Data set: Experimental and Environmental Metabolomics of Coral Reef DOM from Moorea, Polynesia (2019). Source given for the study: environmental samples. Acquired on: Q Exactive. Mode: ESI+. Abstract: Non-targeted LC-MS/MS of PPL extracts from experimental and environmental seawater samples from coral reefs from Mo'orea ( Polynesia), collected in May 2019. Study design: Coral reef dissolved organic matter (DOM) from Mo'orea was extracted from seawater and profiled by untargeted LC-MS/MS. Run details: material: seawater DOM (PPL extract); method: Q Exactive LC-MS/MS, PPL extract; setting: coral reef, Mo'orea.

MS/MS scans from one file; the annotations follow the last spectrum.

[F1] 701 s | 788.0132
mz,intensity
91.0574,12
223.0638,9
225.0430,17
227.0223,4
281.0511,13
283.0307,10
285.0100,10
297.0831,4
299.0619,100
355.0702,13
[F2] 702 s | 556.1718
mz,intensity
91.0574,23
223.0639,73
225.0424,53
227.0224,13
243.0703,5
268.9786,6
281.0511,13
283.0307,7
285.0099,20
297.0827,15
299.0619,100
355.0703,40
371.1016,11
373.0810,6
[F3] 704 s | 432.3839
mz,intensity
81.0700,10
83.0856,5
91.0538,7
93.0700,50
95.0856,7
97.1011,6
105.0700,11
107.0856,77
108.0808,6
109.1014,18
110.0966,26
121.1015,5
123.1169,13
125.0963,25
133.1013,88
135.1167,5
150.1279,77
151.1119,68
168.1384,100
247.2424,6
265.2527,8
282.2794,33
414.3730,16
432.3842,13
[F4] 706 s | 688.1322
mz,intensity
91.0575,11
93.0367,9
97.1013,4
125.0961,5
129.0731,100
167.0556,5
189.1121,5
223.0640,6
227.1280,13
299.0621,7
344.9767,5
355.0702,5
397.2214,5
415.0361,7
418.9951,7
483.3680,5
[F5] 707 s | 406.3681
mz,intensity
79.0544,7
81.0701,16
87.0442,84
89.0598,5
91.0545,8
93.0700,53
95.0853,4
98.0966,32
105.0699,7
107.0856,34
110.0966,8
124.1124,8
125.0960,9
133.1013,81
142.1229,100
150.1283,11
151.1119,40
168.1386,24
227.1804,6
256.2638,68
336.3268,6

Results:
F1 (788.0132): No annotation.
F2 (556.1718): No annotation.
F3 (432.3839): Ion formula C28H50NO2+; adduct and structure open.
Peak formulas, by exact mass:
- m/z 81.0700 C6H9+
- m/z 83.0856 C6H11+
- m/z 91.0538 C7H7+
- m/z 93.0700 C7H9+
- m/z 95.0856 C7H11+
- m/z 97.1011 C7H13+
- m/z 105.0700 C8H9+
- m/z 107.0856 C8H11+
- m/z 108.0808 C7H10N+
- m/z 109.1014 C8H13+
- m/z 110.0966 C7H12N+
- m/z 121.1015 C9H13+
- m/z 123.1169 C9H15+
- m/z 125.0963 C8H13O+
- m/z 133.1013 C10H13+
- m/z 135.1167 C10H15+
- m/z 150.1279 C10H16N+
- m/z 151.1119 C10H15O+
- m/z 168.1384 C10H18NO+
- m/z 247.2424 C18H31+
- m/z 265.2527 C18H33O+
- m/z 282.2794 C18H36NO+
- m/z 414.3730 C28H48NO+ loss of H2O
- m/z 432.3842 C28H50NO2+ precursor
F4 (688.1322): No confident match or formula.
F5 (406.3681): Ion formula C26H48NO2+; adduct and structure open.
Peak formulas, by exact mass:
- m/z 79.0544 C6H7+
- m/z 81.0701 C6H9+
- m/z 87.0442 C4H7O2+
- m/z 91.0545 C7H7+
- m/z 93.0700 C7H9+
- m/z 95.0853 C7H11+
- m/z 98.0966 C6H12N+
- m/z 105.0699 C8H9+
- m/z 107.0856 C8H11+
- m/z 110.0966 C7H12N+
- m/z 124.1124 C8H14N+
- m/z 125.0960 C8H13O+
- m/z 133.1013 C10H13+
- m/z 142.1229 C8H16NO+
- m/z 150.1283 C10H16N+
- m/z 151.1119 C10H15O+
- m/z 168.1386 C10H18NO+
- m/z 256.2638 C16H34NO+
- m/z 336.3268 C22H42NO+ loss of C4H6O
